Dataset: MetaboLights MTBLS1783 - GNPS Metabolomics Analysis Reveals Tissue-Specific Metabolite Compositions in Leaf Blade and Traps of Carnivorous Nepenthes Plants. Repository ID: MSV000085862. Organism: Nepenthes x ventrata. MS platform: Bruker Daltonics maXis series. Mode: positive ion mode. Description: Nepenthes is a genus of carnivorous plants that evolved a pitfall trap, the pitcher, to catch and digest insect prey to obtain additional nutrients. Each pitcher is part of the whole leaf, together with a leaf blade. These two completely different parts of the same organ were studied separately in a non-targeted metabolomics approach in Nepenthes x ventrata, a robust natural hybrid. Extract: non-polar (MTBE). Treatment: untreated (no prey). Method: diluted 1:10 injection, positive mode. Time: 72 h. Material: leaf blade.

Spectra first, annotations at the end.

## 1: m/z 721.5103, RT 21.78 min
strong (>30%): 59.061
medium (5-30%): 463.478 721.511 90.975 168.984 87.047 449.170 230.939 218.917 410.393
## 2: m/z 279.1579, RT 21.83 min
strong (>30%): 149.023 [C8H5O3+]
medium (5-30%): 57.070 [C4H9+] 121.027 [C7H5O2+] 150.026 117.065 60.043 95.090 163.109 172.090 179.141 265.248 89.059 151.023 121.087 [C5H13O3+] 214.109 78.004 91.050 65.040 176.097 125.106 97.100 [C7H13+] 148.081 183.049 213.007 135.078 219.052 59.049 [C3H7O+] 181.121 [C11H17O2+ (loss of C5H6O2)] 201.048
## 3: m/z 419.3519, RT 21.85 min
strong (>30%): 107.049 [C7H7O+] 149.059 [C9H9O2+]
medium (5-30%): 57.070 [C4H9+] 71.086 [C5H11+] 241.964 149.025 122.070 77.038 [C6H5+] 85.113 59.061 185.081 97.098 167.070 [C9H11O3+] 285.282 95.049 [C6H7O+] 136.119
weak (<5%): 150.030 285.081 119.082 290.197 173.133 [C13H17+] 198.955 361.115 234.150 226.970
## 4: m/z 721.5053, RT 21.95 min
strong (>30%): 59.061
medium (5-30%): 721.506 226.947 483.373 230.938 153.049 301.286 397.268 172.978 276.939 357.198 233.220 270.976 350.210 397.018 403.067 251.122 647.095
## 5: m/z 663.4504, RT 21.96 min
strong (>30%): 495.264 [C30H40O4P+] 496.270 [C30H41O4P+•] 663.451 [C42H64O4P+ (precursor)] 439.205 [C26H32O4P+] 607.390 [C38H56O4P+ (loss of C4H8)]
medium (5-30%): 440.206 383.141 [C22H24O4P+] 85.065 551.338 552.344 307.108 497.283 408.290 125.058 495.308 263.951 388.947 229.199 240.963 661.607 513.272 159.118 109.103 327.082 608.404 303.944 441.316
weak (<5%): 379.294
## 6: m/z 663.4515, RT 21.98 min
strong (>30%): 439.202 [C26H32O4P+] 495.267 [C30H40O4P+]
medium (5-30%): 496.269 551.328 [C34H48O4P+] 663.456 [C42H64O4P+ (precursor)] 383.140 [C22H24O4P+] 607.389 [C38H56O4P+ (loss of C4H8)] 497.280 440.210 [C26H33O4P+•] 69.069 439.247 307.108 363.174 180.071 123.044 308.190 264.921 287.195 461.922 608.401 189.160 384.137 442.206 177.167 502.729 164.929 174.142 441.207 577.369
weak (<5%): 440.256 658.300 393.045 259.982 287.119 240.852 71.091
## 7: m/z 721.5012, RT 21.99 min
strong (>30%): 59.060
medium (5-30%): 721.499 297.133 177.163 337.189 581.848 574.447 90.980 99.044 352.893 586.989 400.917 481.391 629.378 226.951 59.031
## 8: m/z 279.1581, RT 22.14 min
strong (>30%): 149.023 [C8H5O3+]
medium (5-30%): 57.070 [C4H9+] 55.054 [C4H7+] 121.039 87.045 [C4H7O2+] 77.039 [C6H5+] 59.048 [C3H7O+] 65.038 [C5H5+] 79.022 220.140 82.947 83.085 [C6H11+] 97.067 213.005 239.156 149.130 90.976 123.112 220.116 123.080 [C8H11O+] 139.074 [C8H11O2+] 173.073 183.035 215.146 91.053 [C7H7+]
weak (<5%): 145.963 77.005 73.031 172.135 138.036 150.027 121.098 171.036 261.154

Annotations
1 (721.5103): Unassigned.
2 (279.1579): Ion C16H23O4+, likely [M+H]+ of C16H22O4; structure open.
Chance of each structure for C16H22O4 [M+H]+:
- Dibutyl phthalate, CCCCOC(=O)c1ccccc1C(=O)OCCCC (26%)
- Butyl isobutyl phthalate, CCCCOC(=O)c1ccccc1C(=O)OCC(C)C (9%)
- Diisobutyl phthalate, CC(C)COC(=O)c1ccccc1C(=O)OCC(C)C (6%)
- 2-Methyl butyl propyl phthalate, CCCOC(=O)c1ccccc1C(=O)OCC(C)CC (3%)
- none of these (56%)
3 (419.3519): Ion C27H47O3+, likely [M+H]+ of C27H46O3; structure open.
Chance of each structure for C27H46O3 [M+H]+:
- octadecyl 3-(4-hydroxyphenyl)propanoate, CCCCCCCCCCCCCCCCCCOC(=O)CCc1ccc(O)cc1 (33%)
- 3-(4-octadecoxyphenyl)propanoic acid, CCCCCCCCCCCCCCCCCCOc1ccc(CCC(=O)O)cc1 (4%)
- none of these (63%)
4 (721.5053): Unknown.
5 (663.4504): Tentative: Tris(2,4-di-tert-butylphenyl)phosphate (C42H63O4P, [M+H]+), O=P(Oc1ccc(C(C)(C)C)cc1C(C)(C)C)(Oc1ccc(C(C)(C)C)cc1C(C)(C)C)Oc1ccc(C(C)(C)C)cc1C(C)(C)C, or a close isomer.
6 (663.4515): [M+H]+ of C42H63O4P. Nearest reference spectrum Tris(2,4-di-tert-butylphenyl)phosphate, CC(C)(C)c1ccc(OP(=O)(Oc2ccc(C(C)(C)C)cc2C(C)(C)C)Oc2ccc(C(C)(C)C)cc2C(C)(C)C)c(C(C)(C)C)c1; the fit is partial, so an isomer is as likely.
7 (721.5012): Not annotated.
8 (279.1581): Ion C16H23O4+, likely [M+H]+ of C16H22O4; structure open. (p = 0.90).
Chance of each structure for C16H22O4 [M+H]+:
- Dibutyl phthalate, CCCCOC(=O)c1ccccc1C(=O)OCCCC (25%)
- Diisobutyl phthalate, CC(C)COC(=O)c1ccccc1C(=O)OCC(C)C (5%)
- Octyl hydrogen phthalate, CCCCCCCCOC(=O)c1ccccc1C(=O)O (4%)
- none of these (66%)
